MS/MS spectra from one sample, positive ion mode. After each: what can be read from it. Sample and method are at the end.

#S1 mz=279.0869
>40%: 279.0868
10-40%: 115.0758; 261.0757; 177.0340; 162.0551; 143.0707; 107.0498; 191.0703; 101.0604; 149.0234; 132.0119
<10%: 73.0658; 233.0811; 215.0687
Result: C14H15O6+ fits the precursor and fragments; [M+H]+ of C14H14O6. Structure not assigned. RT 231 s.
Peak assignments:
73.0658 C4H9O+
101.0604 C5H9O2+
107.0498 C7H7O+
115.0758 C6H11O2+
143.0707 C7H11O3+
149.0234 C8H5O3+
191.0703 C11H11O3+ loss of C3H4O3
233.0811 C13H13O4+ loss of CH2O2
261.0757 C14H13O5+ loss of H2O
279.0868 precursor

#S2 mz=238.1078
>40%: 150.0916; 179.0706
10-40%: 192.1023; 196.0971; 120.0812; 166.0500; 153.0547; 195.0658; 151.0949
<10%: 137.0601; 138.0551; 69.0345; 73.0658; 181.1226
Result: C12H15NO4, [M+H]+: N-Acetyl-O-methyltyrosine or an isomer (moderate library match). COc1ccc(CC(NC(C)=O)C(=O)O)cc1. (Organic acids and derivatives > Carboxylic acids and derivatives). RT 261 s.
Peak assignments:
137.0601 C8H9O2+
150.0916 C9H12NO+ loss of C3H4O3
179.0706 C10H11O3+ loss of C2H5NO
192.1023 C11H14NO2+ loss of CH2O2
196.0971 C10H14NO3+ loss of C2H2O

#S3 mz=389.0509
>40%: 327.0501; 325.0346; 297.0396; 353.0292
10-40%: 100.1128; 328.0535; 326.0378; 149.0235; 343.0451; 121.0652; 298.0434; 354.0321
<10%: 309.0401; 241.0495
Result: Ion C18H13O10+, likely [M+H]+ of C18H12O10; structure open. RT 278 s.
Peak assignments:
149.0235 C8H5O3+
241.0495 C14H9O4+
297.0396 C16H9O6+ loss of C2H4O4
309.0401 C17H9O6+ loss of CH4O4
325.0346 C17H9O7+ loss of CH2O2 + H2O
327.0501 C17H11O7+ loss of CH2O3
343.0451 C17H11O8+ loss of CH2O2

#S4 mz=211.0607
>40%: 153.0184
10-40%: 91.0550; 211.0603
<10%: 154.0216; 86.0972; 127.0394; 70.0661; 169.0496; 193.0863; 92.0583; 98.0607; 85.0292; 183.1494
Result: Ion C10H11O5+, likely [M+H]+ of C10H10O5; structure open. RT 275 s.
Peak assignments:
91.0550 C7H7+
127.0394 C6H7O3+ loss of C4H4O2
153.0184 C7H5O4+ loss of C3H6O
211.0603 precursor

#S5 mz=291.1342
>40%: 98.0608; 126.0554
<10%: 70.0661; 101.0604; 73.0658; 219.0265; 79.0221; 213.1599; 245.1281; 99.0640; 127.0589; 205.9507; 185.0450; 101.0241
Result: Ion C15H19N2O4+, likely [M+H]+ of C15H18N2O4; structure open. Likely class: Carboxylic acids and derivatives. RT 257 s.
Candidates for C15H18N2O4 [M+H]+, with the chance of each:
0.13 O=CN1CCCC1C(=O)NC(Cc1ccccc1)C(=O)O (in silico)
0.05 O=C(CN1CCCC1=O)NC(Cc1ccccc1)C(=O)O
0.82 none of these
Peak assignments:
70.0661 C4H8N+
73.0658 C4H9O+
98.0608 C5H8NO+
101.0604 C5H9O2+
126.0554 C6H8NO2+

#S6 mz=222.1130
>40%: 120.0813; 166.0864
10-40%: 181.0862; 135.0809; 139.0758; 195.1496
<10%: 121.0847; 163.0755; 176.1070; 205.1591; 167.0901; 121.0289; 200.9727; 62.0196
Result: Ion formula C12H16NO3+; adduct and structure open. RT 308 s.
Peak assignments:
120.0813 C8H10N+
121.0289 C7H5O2+
135.0809 C9H11O+ loss of C3H5NO2
139.0758 C8H11O2+ loss of C4H5NO
163.0755 C10H11O2+ loss of C2H5NO
166.0864 C9H12NO2+ loss of C3H4O
176.1070 C11H14NO+ loss of CH2O2
181.0862 C10H13O3+ loss of C2H3N

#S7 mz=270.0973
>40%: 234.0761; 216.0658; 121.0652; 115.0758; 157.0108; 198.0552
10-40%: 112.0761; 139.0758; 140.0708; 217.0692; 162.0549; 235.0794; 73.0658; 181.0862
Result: Ion C12H16NO6+, likely [M+H]+ of C12H15NO6; structure open. RT 224 s.
Candidates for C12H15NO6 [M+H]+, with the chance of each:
0.07 2-(2,3,4,5-tetrahydroxypent-1-enylamino)benzoic acid, O=C(O)c1ccccc1NC=C(O)C(O)C(O)CO
0.03 2-[(2,3,4-trihydroxyoxolan-2-yl)methylamino]benzoic acid, O=C(O)c1ccccc1NCC1(O)OCC(O)C1O
0.90 none of these
Peak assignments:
73.0658 C4H9O+
112.0761 C6H10NO+
115.0758 C6H11O2+
121.0652 C8H9O+
139.0758 C8H11O2+
140.0708 C7H10NO2+
162.0549 C9H8NO2+
181.0862 C10H13O3+ loss of C2H3NO3
198.0552 C12H8NO2+ loss of H8O4
216.0658 C12H10NO3+ loss of 3 H2O
234.0761 C12H12NO4+ loss of 2 H2O

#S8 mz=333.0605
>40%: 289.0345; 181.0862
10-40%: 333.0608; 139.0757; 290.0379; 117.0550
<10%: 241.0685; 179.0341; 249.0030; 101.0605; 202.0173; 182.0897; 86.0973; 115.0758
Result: Best ion formula, uncertain: C16H13O8+. RT 225 s.
Peak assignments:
179.0341 C9H7O4+
289.0345 C14H9O7+ loss of C2H4O
333.0608 precursor

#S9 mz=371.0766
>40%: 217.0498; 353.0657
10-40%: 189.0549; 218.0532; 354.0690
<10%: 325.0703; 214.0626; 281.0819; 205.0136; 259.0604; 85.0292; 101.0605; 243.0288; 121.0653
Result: Formula only (level 4): ion C19H15O8+; adduct uncertain. RT 284 s.
Peak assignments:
189.0549 C11H9O3+
217.0498 C12H9O4+
281.0819 C17H13O4+ loss of C2H2O4
353.0657 C19H13O7+ loss of H2O

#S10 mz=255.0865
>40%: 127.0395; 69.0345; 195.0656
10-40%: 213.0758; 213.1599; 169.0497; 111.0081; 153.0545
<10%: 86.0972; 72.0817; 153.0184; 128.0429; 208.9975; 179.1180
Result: Ion C12H15O6+, likely [M+H]+ of C12H14O6; structure open. RT 261 s.
Peak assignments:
69.0345 C4H5O+
111.0081 C5H3O3+
127.0395 C6H7O3+
153.0184 C7H5O4+
153.0545 C8H9O3+
169.0497 C8H9O4+ loss of C4H6O2
195.0656 C10H11O4+ loss of C2H4O2
213.0758 C10H13O5+ loss of C2H2O

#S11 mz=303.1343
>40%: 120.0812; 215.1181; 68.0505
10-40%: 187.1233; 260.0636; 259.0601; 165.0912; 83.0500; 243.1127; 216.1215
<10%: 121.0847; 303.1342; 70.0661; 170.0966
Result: Ion C16H19N2O4+, likely [M+H]+ of C16H18N2O4; structure open. Likely class: Carboxylic acids and derivatives. RT 290 s.
Peak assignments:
68.0505 C4H6N+
70.0661 C4H8N+
83.0500 C5H7O+
120.0812 C8H10N+
165.0912 C10H13O2+
170.0966 C12H12N+
187.1233 C12H15N2+
215.1181 C13H15N2O+ loss of C3H4O3
243.1127 C14H15N2O2+ loss of C2H4O2
303.1342 precursor

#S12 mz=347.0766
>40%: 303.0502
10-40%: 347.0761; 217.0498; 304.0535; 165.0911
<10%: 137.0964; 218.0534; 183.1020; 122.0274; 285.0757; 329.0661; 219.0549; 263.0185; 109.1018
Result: Formula only (level 4): ion C17H15O8+; adduct uncertain. RT 293 s.
Peak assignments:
217.0498 C12H9O4+
285.0757 C16H13O5+ loss of CH2O3
303.0502 C15H11O7+ loss of C2H4O
329.0661 C17H13O7+ loss of H2O
347.0761 precursor

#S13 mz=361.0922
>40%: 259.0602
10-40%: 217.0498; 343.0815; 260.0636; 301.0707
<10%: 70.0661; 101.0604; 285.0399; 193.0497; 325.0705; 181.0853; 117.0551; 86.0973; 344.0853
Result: Ion C18H17O8+, likely [M+H]+ of C18H16O8; structure open. RT 245 s.
Peak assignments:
101.0604 C5H9O2+
193.0497 C10H9O4+
217.0498 C12H9O4+
259.0602 C14H11O5+
285.0399 C15H9O6+ loss of C3H8O2
301.0707 C16H13O6+ loss of C2H4O2
325.0705 C18H13O6+ loss of 2 H2O
343.0815 C18H15O7+ loss of H2O

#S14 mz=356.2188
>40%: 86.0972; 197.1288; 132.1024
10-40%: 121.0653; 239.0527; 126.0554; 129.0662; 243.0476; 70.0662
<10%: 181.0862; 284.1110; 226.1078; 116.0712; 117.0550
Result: Ion formula C17H30N3O5+; adduct and structure open. RT 261 s.
Peak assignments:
70.0662 C4H8N+
86.0972 C5H12N+
116.0712 C5H10NO2+
117.0550 C5H9O3+
121.0653 C8H9O+
126.0554 C6H8NO2+
129.0662 C5H9N2O2+
132.1024 C6H14NO2+
181.0862 C10H13O3+
197.1288 C10H17N2O2+
226.1078 C11H16NO4+

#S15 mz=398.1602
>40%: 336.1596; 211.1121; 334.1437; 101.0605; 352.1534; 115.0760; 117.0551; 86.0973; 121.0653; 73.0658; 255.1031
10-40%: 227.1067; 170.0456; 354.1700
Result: Best ion formula, uncertain: C22H24NO6+. RT 300 s.
Peak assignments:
73.0658 C4H9O+
86.0973 C5H12N+
101.0605 C5H9O2+
115.0760 C6H11O2+
117.0551 C5H9O3+
121.0653 C8H9O+
170.0456 C7H8NO4+
211.1121 C15H15O+
227.1067 C15H15O2+
255.1031 C16H15O3+
334.1437 C21H20NO3+ loss of CH2O2 + H2O
336.1596 C21H22NO3+ loss of CH2O3
354.1700 C21H24NO4+ loss of CO2

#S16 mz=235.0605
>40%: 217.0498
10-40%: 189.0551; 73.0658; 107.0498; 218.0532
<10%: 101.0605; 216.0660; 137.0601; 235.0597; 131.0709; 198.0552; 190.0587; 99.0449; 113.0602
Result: Ion formula C12H11O5+; adduct and structure open. RT 228 s.
Peak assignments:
107.0498 C7H7O+
137.0601 C8H9O2+ loss of C4H2O3
189.0551 C11H9O3+ loss of CH2O2
217.0498 C12H9O4+ loss of H2O
235.0597 precursor

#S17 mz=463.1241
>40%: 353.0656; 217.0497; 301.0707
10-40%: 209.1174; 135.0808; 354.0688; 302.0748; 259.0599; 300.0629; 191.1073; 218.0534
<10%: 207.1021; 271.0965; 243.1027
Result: Ion formula C22H23O11+; adduct and structure open. RT 278 s.
Peak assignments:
135.0808 C9H11O+
191.1073 C12H15O2+
207.1021 C12H15O3+
209.1174 C12H17O3+
217.0497 C12H9O4+
243.1027 C15H15O3+
259.0599 C14H11O5+
271.0965 C16H15O4+
300.0629 C16H12O6+•
301.0707 C16H13O6+
353.0656 C19H13O7+

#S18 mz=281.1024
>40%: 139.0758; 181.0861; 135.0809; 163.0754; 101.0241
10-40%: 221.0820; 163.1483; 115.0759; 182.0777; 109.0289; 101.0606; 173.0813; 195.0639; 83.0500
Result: Ion formula C14H17O6+; adduct and structure open. RT 249 s.
Peak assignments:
83.0500 C5H7O+
101.0241 C4H5O3+
101.0606 C5H9O2+
109.0289 C6H5O2+
115.0759 C6H11O2+
135.0809 C9H11O+
139.0758 C8H11O2+
163.0754 C10H11O2+
173.0813 C8H13O4+
181.0861 C10H13O3+
221.0820 C12H13O4+ loss of C2H4O2

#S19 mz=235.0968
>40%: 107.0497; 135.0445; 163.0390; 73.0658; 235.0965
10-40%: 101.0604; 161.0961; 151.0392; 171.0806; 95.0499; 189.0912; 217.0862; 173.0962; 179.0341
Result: Ion formula C13H15O4+; adduct and structure open. RT 286 s.
Peak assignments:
73.0658 C4H9O+
95.0499 C6H7O+
101.0604 C5H9O2+
107.0497 C7H7O+
135.0445 C8H7O2+
151.0392 C8H7O3+ loss of C5H8O
161.0961 C11H13O+ loss of C2H2O3
163.0390 C9H7O3+ loss of C4H8O
171.0806 C12H11O+ loss of CH2O2 + H2O
173.0962 C12H13O+ loss of CH2O3
179.0341 C9H7O4+ loss of C4H8
189.0912 C12H13O2+ loss of CH2O2
217.0862 C13H13O3+ loss of H2O
235.0965 precursor

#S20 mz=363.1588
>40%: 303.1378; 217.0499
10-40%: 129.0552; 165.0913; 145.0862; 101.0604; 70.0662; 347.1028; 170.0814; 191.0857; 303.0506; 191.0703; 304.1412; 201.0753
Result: The ion is best explained as C23H23O4+. RT 270 s.
Peak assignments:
101.0604 C5H9O2+
129.0552 C6H9O3+
145.0862 C7H13O3+
165.0913 C10H13O2+
191.0703 C11H11O3+
191.0857 C15H11+
217.0499 C12H9O4+
303.1378 C21H19O2+ loss of C2H4O2

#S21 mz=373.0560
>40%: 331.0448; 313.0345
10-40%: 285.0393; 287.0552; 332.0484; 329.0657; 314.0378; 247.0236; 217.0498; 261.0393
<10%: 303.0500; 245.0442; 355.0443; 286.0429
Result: Best ion formula, uncertain: C18H13O9+. RT 291 s.
Peak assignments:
217.0498 C12H9O4+
247.0236 C12H7O6+
261.0393 C13H9O6+
285.0393 C15H9O6+ loss of C3H4O3
287.0552 C15H11O6+ loss of C3H2O3
303.0500 C15H11O7+ loss of C3H2O2
313.0345 C16H9O7+ loss of C2H4O2
329.0657 C17H13O7+ loss of CO2
331.0448 C16H11O8+ loss of C2H2O

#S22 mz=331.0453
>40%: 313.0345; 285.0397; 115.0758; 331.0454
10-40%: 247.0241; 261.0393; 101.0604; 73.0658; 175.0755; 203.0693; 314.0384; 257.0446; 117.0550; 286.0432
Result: The ion is best explained as C16H11O8+. May be an in-source fragment of S21. RT 290 s.
Peak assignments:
247.0241 C12H7O6+ loss of C4H4O2
257.0446 C14H9O5+ loss of C2H2O3
261.0393 C13H9O6+ loss of C3H2O2
285.0397 C15H9O6+ loss of CH2O2
313.0345 C16H9O7+ loss of H2O
331.0454 precursor

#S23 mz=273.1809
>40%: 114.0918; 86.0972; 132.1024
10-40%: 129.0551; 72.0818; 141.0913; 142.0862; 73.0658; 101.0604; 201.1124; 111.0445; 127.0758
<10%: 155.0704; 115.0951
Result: Ion C13H25N2O4+, likely [M+H]+ of C13H24N2O4; structure open. Likely class: Carboxylic acids and derivatives. RT 305 s.
Peak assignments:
72.0818 C4H10N+
73.0658 C4H9O+
86.0972 C5H12N+
101.0604 C5H9O2+
111.0445 C6H7O2+
114.0918 C6H12NO+
127.0758 C7H11O2+
129.0551 C6H9O3+
132.1024 C6H14NO2+
141.0913 C8H13O2+
142.0862 C7H12NO2+
155.0704 C8H11O3+
201.1124 C10H17O4+ loss of C3H8N2

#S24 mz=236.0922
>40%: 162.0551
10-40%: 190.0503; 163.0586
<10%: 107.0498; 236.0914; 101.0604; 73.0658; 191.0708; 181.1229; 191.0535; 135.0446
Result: Ion C12H14NO4+, likely [M+H]+ of C12H13NO4; structure open. RT 306 s.
Candidates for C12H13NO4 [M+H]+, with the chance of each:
0.11 CCOC(=O)CC1C(=O)Nc2ccc(O)cc21 (in silico)
0.89 none of these
Peak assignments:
162.0551 C9H8NO2+ loss of C3H6O2
190.0503 C10H8NO3+ loss of C2H6O
236.0914 precursor

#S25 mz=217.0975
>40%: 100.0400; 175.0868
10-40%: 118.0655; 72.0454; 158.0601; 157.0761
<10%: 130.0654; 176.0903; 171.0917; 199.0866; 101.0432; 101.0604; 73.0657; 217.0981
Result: Ion formula C12H13N2O2+; adduct and structure open. Likely class: Indoles and derivatives. RT 255 s.
Peak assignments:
72.0454 C3H6NO+
73.0657 C4H9O+
100.0400 C4H6NO2+
101.0604 C5H9O2+
118.0655 C8H8N+ loss of C4H5NO2
130.0654 C9H8N+ loss of C3H5NO2
157.0761 C10H9N2+ loss of C2H4O2
158.0601 C10H8NO+ loss of C2H5NO
171.0917 C11H11N2+ loss of CH2O2
175.0868 C10H11N2O+ loss of C2H2O
199.0866 C12H11N2O+ loss of H2O

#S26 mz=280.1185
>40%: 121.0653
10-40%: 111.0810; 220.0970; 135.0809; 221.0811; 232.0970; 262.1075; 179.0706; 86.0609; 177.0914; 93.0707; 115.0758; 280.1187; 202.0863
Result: C14H18NO5+ fits the precursor and fragments; [M+H]+ of C14H17NO5. Structure not assigned. RT 301 s.
Peak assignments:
86.0609 C4H8NO+
93.0707 C7H9+
111.0810 C7H11O+
115.0758 C6H11O2+
121.0653 C8H9O+
135.0809 C9H11O+
177.0914 C11H13O2+
179.0706 C10H11O3+
202.0863 C12H12NO2+ loss of C2H6O3
220.0970 C12H14NO3+ loss of C2H4O2
221.0811 C12H13O4+ loss of C2H5NO
232.0970 C13H14NO3+ loss of CH4O2
262.1075 C14H16NO4+ loss of H2O
280.1187 precursor

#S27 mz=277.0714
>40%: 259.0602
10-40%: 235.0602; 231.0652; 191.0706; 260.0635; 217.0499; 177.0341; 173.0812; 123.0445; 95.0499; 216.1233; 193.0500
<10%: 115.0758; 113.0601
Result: Ion C14H13O6+, likely [M+H]+ of C14H12O6; structure open. RT 234 s.
Peak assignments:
95.0499 C6H7O+
113.0601 C6H9O2+
123.0445 C7H7O2+
191.0706 C11H11O3+ loss of C3H2O3
193.0500 C10H9O4+ loss of C4H4O2
217.0499 C12H9O4+ loss of C2H4O2
231.0652 C13H11O4+ loss of CH2O2
235.0602 C12H11O5+ loss of C2H2O
259.0602 C14H11O5+ loss of H2O

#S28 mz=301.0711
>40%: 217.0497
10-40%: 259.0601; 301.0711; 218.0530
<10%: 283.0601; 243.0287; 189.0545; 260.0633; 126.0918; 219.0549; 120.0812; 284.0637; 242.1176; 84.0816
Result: Best ion formula, uncertain: C16H13O6+. RT 296 s.
Peak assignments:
217.0497 C12H9O4+ loss of C4H4O2
243.0287 C13H7O5+ loss of C3H6O
259.0601 C14H11O5+ loss of C2H2O
283.0601 C16H11O5+ loss of H2O
301.0711 precursor

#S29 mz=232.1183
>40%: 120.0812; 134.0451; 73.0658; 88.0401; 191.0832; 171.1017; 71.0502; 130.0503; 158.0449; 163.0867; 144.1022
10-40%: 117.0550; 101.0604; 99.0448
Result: Ion C10H18NO5+, likely [M+H]+ of C10H17NO5; structure open. Likely class: Carboxylic acids and derivatives. RT 247 s.
Peak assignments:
71.0502 C4H7O+
73.0658 C4H9O+
88.0401 C3H6NO2+
99.0448 C5H7O2+
101.0604 C5H9O2+
117.0550 C5H9O3+
120.0812 C8H10N+
130.0503 C5H8NO3+
134.0451 C4H8NO4+ loss of C6H10O
144.1022 C7H14NO2+ loss of C3H4O3
158.0449 C6H8NO4+ loss of C4H10O
171.1017 C9H15O3+ loss of CH3NO2

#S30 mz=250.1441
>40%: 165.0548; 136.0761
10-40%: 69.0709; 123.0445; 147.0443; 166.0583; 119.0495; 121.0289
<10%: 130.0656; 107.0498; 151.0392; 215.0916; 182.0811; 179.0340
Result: Ion formula C14H20NO3+; adduct and structure open. Likely class: Carboxylic acids and derivatives. RT 282 s.
Peak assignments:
69.0709 C5H9+
107.0498 C7H7O+
119.0495 C8H7O+
121.0289 C7H5O2+
123.0445 C7H7O2+
130.0656 C9H8N+
136.0761 C8H10NO+
147.0443 C9H7O2+
151.0392 C8H7O3+ loss of C6H13N
165.0548 C9H9O3+ loss of C5H11N
182.0811 C9H12NO3+ loss of C5H8

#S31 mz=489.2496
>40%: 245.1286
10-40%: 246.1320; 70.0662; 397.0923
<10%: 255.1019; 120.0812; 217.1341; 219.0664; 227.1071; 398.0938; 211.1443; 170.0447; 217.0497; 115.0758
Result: Ion formula C28H33N4O4+; adduct and structure open. Likely class: Carboxylic acids and derivatives. RT 224 s.
Peak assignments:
70.0662 C4H8N+
120.0812 C8H10N+
217.1341 C13H17N2O+
245.1286 C14H17N2O2+
255.1019 C16H15O3+

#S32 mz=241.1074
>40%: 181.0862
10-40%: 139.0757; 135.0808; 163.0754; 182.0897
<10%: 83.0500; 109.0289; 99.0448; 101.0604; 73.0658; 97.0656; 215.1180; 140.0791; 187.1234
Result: Best ion formula, uncertain: C12H17O5+. RT 257 s.
Peak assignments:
83.0500 C5H7O+
99.0448 C5H7O2+
101.0604 C5H9O2+
109.0289 C6H5O2+
135.0808 C9H11O+
139.0757 C8H11O2+
163.0754 C10H11O2+ loss of C2H6O3
181.0862 C10H13O3+ loss of C2H4O2

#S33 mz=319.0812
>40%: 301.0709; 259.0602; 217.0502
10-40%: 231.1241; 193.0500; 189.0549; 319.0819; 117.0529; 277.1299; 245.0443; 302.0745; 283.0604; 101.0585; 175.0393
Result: Ion C16H15O7+, likely [M+H]+ of C16H14O7; structure open. RT 225 s.
Peak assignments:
175.0393 C10H7O3+
189.0549 C11H9O3+
193.0500 C10H9O4+
217.0502 C12H9O4+
245.0443 C13H9O5+ loss of C3H6O2
259.0602 C14H11O5+ loss of C2H4O2
283.0604 C16H11O5+ loss of 2 H2O
301.0709 C16H13O6+ loss of H2O
319.0819 precursor

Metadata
Species: Fusarium fujikuroi
MS platform: Q Exactive
Medium: low-nitrogen ICI medium (6 mM NH4NO3)
Treatment: conditioned medium of R. solanacearum ΔrmyA mutant (no ralsolamycin)
Material: culture extract
Dataset: Fusarium
Keywords: Co-Culture 10% ICI 100% ICI
Repository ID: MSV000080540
